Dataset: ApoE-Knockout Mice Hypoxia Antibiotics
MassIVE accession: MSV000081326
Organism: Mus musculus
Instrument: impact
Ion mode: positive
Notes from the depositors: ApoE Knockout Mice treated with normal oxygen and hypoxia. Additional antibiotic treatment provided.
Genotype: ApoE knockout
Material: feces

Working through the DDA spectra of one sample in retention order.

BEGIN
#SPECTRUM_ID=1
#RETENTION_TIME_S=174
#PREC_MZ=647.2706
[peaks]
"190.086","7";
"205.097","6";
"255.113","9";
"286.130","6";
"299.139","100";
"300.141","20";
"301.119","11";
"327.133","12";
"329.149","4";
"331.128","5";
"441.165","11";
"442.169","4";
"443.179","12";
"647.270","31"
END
No annotation.

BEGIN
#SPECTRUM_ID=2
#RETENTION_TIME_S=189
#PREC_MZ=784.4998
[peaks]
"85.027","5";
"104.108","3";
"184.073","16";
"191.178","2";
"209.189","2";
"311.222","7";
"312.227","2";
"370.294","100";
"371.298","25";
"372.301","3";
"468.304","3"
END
Unassigned.

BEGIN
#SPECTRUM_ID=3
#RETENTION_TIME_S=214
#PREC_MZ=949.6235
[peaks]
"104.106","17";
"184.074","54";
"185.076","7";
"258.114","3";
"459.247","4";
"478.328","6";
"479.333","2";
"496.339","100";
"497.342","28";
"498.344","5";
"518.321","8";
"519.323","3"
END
No confident match or formula.

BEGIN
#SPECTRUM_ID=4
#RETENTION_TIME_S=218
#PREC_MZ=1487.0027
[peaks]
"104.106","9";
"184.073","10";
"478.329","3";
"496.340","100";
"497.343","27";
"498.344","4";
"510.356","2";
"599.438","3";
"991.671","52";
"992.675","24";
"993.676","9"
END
Unassigned.

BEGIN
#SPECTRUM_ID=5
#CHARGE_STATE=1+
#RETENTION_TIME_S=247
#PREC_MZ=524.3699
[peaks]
"104.106","12" C5H14NO+;
"124.999","4" C2H6O4P+;
"155.010","3";
"173.020","2";
"184.073","100" C5H15NO4P+;
"185.076","6";
"341.304","23" C21H41O3+;
"342.307","4";
"354.301","2";
"506.359","3";
"524.368","9" C26H55NO7P+ precursor
END
Level 3: LPC 18:0 | C26H54NO7P | [M+H]+.

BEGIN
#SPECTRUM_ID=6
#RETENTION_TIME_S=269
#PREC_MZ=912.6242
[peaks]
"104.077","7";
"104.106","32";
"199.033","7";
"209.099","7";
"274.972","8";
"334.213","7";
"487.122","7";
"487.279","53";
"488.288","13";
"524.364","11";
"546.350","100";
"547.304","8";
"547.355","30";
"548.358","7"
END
Unassigned.
